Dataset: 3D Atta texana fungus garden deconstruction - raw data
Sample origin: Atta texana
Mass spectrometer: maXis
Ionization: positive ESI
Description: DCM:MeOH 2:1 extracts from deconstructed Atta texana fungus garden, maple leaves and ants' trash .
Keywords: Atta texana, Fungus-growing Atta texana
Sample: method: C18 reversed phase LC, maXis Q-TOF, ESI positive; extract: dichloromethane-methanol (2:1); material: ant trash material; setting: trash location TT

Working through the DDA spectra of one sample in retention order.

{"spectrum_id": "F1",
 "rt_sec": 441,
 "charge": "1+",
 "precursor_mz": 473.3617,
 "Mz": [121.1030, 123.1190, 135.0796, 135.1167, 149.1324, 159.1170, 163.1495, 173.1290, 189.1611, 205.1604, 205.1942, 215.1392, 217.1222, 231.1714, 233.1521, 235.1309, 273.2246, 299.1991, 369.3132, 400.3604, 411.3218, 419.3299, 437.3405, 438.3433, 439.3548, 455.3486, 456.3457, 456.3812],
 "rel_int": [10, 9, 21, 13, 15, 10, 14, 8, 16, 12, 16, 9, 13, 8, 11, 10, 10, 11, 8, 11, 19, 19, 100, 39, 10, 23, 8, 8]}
C30H49O4+; most likely C30H48O4 as [M+H]+. No structure assigned. (p = 0.96).
Peak formulas, by exact mass: 135.0796 = C9H11O+ | 135.1167 = C10H15+ | 149.1324 = C11H17+ | 159.1170 = C12H15+ | 205.1942 = C15H25+ | 217.1222 = C14H17O2+ | 299.1991 = C20H27O2+ | 369.3132 = C26H41O+ | 419.3299 = C30H43O+ | 437.3405 = C30H45O2+

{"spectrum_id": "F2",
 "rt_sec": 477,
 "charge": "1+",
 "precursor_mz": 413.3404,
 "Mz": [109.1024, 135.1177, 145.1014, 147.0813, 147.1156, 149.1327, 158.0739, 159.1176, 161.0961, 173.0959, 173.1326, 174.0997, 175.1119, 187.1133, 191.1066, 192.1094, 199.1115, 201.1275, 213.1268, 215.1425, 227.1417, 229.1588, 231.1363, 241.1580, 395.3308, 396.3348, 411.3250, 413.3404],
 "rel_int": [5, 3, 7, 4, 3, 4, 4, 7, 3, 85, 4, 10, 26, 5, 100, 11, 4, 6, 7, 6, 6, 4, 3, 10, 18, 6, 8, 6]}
C28H45O2+; most likely C28H44O2 as [M+H]+. No structure assigned. Likely class: Steroids and steroid derivatives. (p = 0.96).
Peak formulas, by exact mass: 145.1014 = C11H13+ | 159.1176 = C12H15+ | 173.0959 = C12H13O+ | 173.1326 = C13H17+ | 175.1119 = C12H15O+ | 191.1066 = C12H15O2+ | 199.1115 = C14H15O+ | 201.1275 = C14H17O+ | 213.1268 = C15H17O+ | 215.1425 = C15H19O+ | 227.1417 = C16H19O+ | 229.1588 = C16H21O+ | 241.1580 = C17H21O+ | 395.3308 = C28H43O+ | 413.3404 = precursor
Chance of each structure for C28H44O2 [M+H]+: CC(C)C(C)CCC(C)C1CCC2C3=C(CCC21C)C1(C)CCC(O)CC1=CC3=O (in silico), p=20% | none of these, p=80%

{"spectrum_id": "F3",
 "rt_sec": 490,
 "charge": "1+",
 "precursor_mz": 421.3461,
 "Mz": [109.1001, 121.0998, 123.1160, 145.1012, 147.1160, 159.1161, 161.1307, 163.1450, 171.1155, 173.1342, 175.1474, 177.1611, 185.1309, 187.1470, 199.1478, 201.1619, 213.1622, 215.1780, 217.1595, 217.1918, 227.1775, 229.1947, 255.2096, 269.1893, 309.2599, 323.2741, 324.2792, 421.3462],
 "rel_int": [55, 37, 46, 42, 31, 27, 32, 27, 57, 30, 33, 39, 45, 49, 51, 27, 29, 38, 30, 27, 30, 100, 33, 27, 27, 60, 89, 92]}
Ion formula C30H45O+; adduct and structure open. (p = 0.91).
Peak formulas, by exact mass: 109.1001 = C8H13+ | 123.1160 = C9H15+ | 145.1012 = C11H13+ | 147.1160 = C11H15+ | 159.1161 = C12H15+ | 175.1474 = C13H19+ | 187.1470 = C14H19+ | 199.1478 = C15H19+ | 217.1595 = C15H21O+ | 229.1947 = C17H25+ | 255.2096 = C19H27+ | 269.1893 = C19H25O+ | 323.2741 = C24H35+ | 324.2792 = C24H36+• | 421.3462 = precursor

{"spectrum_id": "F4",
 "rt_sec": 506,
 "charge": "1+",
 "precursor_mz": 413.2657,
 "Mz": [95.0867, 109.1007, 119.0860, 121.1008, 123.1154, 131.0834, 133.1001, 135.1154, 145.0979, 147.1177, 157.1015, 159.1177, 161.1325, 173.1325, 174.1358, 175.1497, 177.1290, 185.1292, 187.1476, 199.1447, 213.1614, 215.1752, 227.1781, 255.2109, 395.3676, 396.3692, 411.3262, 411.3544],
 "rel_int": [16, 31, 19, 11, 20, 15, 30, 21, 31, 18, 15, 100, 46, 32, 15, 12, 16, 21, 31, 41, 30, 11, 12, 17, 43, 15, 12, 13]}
C24H38NaO4+; most likely C24H38O4 as [M+Na]+. No structure assigned. (p = 0.92).
Peak formulas, by exact mass: 109.1007 = C8H13+ | 119.0860 = C9H11+ | 121.1008 = C9H13+ | 133.1001 = C10H13+ | 147.1177 = C11H15+ | 157.1015 = C12H13+ | 159.1177 = C12H15+ | 161.1325 = C12H17+ | 173.1325 = C13H17+ | 187.1476 = C14H19+ | 227.1781 = C17H23+ | 255.2109 = C19H27+

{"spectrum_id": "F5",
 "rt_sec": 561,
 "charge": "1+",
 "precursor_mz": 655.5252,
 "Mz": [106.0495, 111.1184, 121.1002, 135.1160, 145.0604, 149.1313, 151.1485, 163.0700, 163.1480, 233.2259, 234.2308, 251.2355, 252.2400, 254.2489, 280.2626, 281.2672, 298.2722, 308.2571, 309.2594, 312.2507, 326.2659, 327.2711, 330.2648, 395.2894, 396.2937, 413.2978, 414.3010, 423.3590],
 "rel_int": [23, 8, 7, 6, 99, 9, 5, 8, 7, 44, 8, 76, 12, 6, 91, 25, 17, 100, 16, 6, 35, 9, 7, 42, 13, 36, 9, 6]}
C37H71N2O7+; most likely C37H70N2O7 as [M+H]+. No structure assigned. Likely class: Carboxylic acids and derivatives. (p = 1.00).
Peak formulas, by exact mass: 106.0495 = C3H8NO3+ | 121.1002 = C9H13+ | 135.1160 = C10H15+ | 145.0604 = C5H9N2O3+ | 151.1485 = C11H19+ | 163.1480 = C12H19+ | 233.2259 = C17H29+ | 251.2355 = C17H31O+ | 254.2489 = C16H32NO+ | 280.2626 = C18H34NO+ | 308.2571 = C19H34NO2+ | 330.2648 = C18H36NO4+ | 395.2894 = C22H39N2O4+ | 423.3590 = C25H47N2O3+
Chance of each structure for C37H70N2O7 [M+H]+: CC(C)CCCCCCCCCCCC(=O)OC(CCCCCCCCCCCC(C)C)CC(=O)NCC(=O)NC(CO)C(=O)O, p=49% | NAGlySer 15:0/17:0, CCCCCCCCCCCCCCC(=O)OC(CCCCCCCC)CCCCCCCC(=O)NCC(=O)NC(CO)C(=O)O, p=5% | none of these, p=46%

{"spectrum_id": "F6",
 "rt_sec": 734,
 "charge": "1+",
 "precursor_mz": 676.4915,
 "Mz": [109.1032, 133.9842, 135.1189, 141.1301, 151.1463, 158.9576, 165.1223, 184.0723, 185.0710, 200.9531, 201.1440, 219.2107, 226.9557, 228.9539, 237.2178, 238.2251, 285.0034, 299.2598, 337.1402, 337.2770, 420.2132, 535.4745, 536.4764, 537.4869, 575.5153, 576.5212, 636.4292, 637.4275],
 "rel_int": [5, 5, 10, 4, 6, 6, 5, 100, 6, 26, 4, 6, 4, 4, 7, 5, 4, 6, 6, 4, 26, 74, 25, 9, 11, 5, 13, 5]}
Ion formula C36H71NO8P+; adduct and structure open. (p = 0.99).
Peak formulas, by exact mass: 184.0723 = C5H15NO4P+ | 219.2107 = C16H27+ | 337.1402 = C14H26O7P+ | 420.2132 = C19H35NO7P+ | 537.4869 = C34H65O4+

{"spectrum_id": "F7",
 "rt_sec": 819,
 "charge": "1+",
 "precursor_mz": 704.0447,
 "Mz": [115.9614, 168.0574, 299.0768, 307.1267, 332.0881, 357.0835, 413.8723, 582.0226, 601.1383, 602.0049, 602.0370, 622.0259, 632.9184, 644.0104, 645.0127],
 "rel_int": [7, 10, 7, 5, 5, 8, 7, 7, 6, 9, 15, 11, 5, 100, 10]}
Formula C20H22FN5O18S2 ([M+H]+), rings plus double bonds: 12. No structure assigned.
Peak formulas, by exact mass: 115.9614 = C3H2NS2+ | 168.0574 = C7H7FN3O+ | 602.0049 = C17H17FN3O16S2+
